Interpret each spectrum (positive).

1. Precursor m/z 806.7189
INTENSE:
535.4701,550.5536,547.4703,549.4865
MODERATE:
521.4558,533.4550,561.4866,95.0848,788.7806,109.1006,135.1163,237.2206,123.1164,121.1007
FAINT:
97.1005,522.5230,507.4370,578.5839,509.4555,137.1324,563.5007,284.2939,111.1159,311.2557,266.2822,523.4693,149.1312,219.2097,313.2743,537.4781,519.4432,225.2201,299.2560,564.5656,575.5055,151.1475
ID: Fragment formulas: 550.5536 C36H72NO2+, 549.4865 C35H65O4+, 547.4703 C35H63O4+, 535.4701 C34H63O4+, 533.4550 C34H61O4+, 521.4558 C33H61O4+. Ion formula C50H96NO6+; adduct and structure open. Class: Glycerolipids. (p = 1.00). It comes off at 27.3 min.

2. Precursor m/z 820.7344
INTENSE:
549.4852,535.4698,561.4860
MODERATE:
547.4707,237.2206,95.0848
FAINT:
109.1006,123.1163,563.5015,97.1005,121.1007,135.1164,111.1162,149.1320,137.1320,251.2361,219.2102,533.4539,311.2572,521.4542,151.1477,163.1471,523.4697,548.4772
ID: triacylglycerol; TG 48:2; C51H94O6; [M+NH4]+. It comes off at 27.2 min.

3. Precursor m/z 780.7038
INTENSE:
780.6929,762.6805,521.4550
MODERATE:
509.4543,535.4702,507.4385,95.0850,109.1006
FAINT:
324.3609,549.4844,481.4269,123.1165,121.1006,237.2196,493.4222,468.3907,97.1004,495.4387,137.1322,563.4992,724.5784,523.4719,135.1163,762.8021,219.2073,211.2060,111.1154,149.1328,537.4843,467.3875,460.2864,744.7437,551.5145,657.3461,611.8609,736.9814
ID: Assigned ions: 535.4702 C34H63O4+, 521.4550 C33H61O4+, 509.4543 C32H61O4+. triacylglycerol; TG 45:1; C48H90O6; [M+NH4]+. It comes off at 27.2 min.

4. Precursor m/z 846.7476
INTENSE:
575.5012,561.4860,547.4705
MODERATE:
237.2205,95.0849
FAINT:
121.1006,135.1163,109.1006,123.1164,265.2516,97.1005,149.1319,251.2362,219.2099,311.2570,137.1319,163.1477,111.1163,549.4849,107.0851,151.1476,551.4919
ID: Fragment formulas: 575.5012 C37H67O4+, 561.4860 C36H65O4+, 547.4705 C35H63O4+, 237.2205 C16H29O+. triacylglycerol; TG 50:3; C53H96O6; [M+NH4]+. It comes off at 27.3 min.

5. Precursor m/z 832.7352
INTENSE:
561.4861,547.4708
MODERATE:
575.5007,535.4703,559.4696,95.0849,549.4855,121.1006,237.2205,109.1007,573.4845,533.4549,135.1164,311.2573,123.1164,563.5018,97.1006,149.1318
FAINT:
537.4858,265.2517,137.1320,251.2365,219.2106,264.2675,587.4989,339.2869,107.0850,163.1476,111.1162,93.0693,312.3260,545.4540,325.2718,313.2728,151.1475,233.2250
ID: Assigned ions: 575.5007 C37H67O4+, 561.4861 C36H65O4+, 547.4708 C35H63O4+, 535.4703 C34H63O4+. triacylglycerol; TG 49:3; C52H94O6; [M+NH4]+. It comes off at 27.3 min.

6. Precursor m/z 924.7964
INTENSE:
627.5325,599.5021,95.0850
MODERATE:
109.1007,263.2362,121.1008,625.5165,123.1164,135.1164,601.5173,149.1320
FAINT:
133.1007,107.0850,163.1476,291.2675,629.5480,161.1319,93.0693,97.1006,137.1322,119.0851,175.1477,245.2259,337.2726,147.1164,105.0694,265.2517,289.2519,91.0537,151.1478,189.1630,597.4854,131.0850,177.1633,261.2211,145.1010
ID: Fragment formulas: 627.5325 C41H71O4+, 599.5021 C39H67O4+, 109.1007 C8H13+, 95.0850 C7H11+. Level 3: TG 56:6 | C59H102O6 | [M+NH4]+. It comes off at 27.6 min.

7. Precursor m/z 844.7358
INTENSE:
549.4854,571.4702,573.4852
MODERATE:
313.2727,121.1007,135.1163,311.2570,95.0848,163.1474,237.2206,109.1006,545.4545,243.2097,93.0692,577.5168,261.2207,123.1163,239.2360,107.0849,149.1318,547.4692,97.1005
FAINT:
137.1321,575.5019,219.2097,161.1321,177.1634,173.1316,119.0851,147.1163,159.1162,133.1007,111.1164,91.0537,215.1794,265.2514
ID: Main product ions: 571.4702 C37H63O4+, 549.4854 C35H65O4+. triacylglycerol; TG 50:4; C53H94O6; [M+NH4]+. It comes off at 27.2 min.

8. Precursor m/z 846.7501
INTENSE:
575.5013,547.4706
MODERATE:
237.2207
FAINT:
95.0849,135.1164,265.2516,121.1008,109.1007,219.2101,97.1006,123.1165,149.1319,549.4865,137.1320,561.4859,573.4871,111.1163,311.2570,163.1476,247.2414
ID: Fragments: 575.5013 C37H67O4+, 547.4706 C35H63O4+. triacylglycerol; TG 50:3; C53H96O6; [M+NH4]+. It comes off at 27.4 min.

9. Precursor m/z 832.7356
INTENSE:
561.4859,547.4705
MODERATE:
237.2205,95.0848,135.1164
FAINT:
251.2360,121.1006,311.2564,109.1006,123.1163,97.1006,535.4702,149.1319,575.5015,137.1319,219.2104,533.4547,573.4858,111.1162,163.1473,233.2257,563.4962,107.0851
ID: Level 3: TG 49:3 | C52H94O6 | [M+NH4]+. It comes off at 27.2 min.

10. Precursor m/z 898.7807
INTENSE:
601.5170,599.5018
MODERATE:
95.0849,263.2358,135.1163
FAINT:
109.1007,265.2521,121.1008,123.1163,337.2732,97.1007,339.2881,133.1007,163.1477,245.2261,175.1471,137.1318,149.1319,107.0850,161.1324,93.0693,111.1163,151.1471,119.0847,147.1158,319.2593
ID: Assigned ions: 601.5170 C39H69O4+, 599.5018 C39H67O4+, 263.2358 C18H31O+, 95.0849 C7H11+. triacylglycerol; TG 54:5; C57H100O6; [M+NH4]+. It comes off at 27.5 min.

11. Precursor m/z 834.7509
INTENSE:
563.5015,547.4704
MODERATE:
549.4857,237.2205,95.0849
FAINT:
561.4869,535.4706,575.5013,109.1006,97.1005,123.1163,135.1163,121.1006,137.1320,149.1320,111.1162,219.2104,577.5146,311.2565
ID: Main product ions: 563.5015 C36H67O4+, 549.4857 C35H65O4+, 547.4704 C35H63O4+, 237.2205 C16H29O+. Level 3: TG 49:2 | C52H96O6 | [M+NH4]+. It comes off at 27.5 min.

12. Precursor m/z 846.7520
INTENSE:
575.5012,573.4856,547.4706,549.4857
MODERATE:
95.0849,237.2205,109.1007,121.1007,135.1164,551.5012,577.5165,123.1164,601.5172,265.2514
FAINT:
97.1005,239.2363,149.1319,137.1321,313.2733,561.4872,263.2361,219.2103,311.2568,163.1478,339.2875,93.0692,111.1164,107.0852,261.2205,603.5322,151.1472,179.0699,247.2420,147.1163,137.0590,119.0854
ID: Fragment formulas: 575.5012 C37H67O4+, 573.4856 C37H65O4+, 547.4706 C35H63O4+. [M+NH4]+ of TG 50:3, C53H96O6 (rule-based lipid annotation). It comes off at 27.6 min.

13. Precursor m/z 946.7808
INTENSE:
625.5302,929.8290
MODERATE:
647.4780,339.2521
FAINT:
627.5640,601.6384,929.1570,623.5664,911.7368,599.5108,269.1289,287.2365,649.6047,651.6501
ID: Main product ions: 625.5302 C45H69O+, 339.2521 C20H35O4+. Likely formula C61H100O6 ([M+NH4]+, ion C61H104NO6+). Class: Glycerolipids. (p = 1.00). It comes off at 27.3 min.

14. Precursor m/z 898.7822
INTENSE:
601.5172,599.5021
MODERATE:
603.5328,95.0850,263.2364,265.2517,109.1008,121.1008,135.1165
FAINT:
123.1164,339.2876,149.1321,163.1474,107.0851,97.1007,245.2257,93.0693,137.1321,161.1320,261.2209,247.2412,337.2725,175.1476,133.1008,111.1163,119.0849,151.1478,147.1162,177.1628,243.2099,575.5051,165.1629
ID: Peaks explained: 603.5328 C39H71O4+, 601.5172 C39H69O4+, 599.5021 C39H67O4+, 95.0850 C7H11+. Level 3: TG 54:5 | C57H100O6 | [M+NH4]+. It comes off at 27.7 min.

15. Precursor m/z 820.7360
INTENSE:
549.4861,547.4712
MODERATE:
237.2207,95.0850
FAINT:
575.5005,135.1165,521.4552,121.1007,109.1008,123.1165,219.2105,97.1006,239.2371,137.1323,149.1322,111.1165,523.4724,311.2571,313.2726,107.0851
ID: Fragment formulas: 549.4861 C35H65O4+, 547.4712 C35H63O4+. triacylglycerol; TG 48:2; C51H94O6; [M+NH4]+. It comes off at 27.5 min.

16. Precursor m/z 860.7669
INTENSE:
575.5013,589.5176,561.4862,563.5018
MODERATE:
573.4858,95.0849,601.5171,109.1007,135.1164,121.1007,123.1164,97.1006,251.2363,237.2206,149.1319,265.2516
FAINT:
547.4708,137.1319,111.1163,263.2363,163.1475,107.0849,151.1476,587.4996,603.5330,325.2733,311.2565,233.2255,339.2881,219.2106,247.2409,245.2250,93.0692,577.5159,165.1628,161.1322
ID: Fragments: 589.5176 C38H69O4+, 575.5013 C37H67O4+. triacylglycerol; TG 51:3; C54H98O6; [M+NH4]+. It comes off at 27.6 min.

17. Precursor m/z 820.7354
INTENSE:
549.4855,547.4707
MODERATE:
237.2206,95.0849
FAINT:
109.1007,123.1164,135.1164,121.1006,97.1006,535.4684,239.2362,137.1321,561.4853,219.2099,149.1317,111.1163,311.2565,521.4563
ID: Main product ions: 549.4855 C35H65O4+, 547.4707 C35H63O4+. Lipid: TG 48:2 (C51H94O6, [M+NH4]+). Sum composition; the individual chains are not resolved. It comes off at 27.4 min.

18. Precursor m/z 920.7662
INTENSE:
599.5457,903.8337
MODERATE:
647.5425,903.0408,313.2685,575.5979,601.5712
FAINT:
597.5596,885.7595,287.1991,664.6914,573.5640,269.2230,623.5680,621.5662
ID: Fragment formulas: 664.6914 C44H90NO2+, 601.5712 C44H73+, 597.5596 C41H73O2+, 287.1991 C19H27O2+. Ion formula C59H102NO6+; adduct and structure open. Class: Glycerolipids. (p = 0.92). It comes off at 27.3 min.

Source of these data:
Source given for the study: soil microbial community
Mass spectrometer: LTQ Orbitrap Velos Pro
Study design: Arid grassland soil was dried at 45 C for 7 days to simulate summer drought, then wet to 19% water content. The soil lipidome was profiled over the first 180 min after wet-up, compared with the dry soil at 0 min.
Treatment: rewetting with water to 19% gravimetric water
Material: arid grassland soil
Method: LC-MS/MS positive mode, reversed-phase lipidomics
Time: 90 min after wet-up
Data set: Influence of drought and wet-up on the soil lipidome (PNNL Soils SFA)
Tags: soil lipidomics, drought, wet-up
Accession: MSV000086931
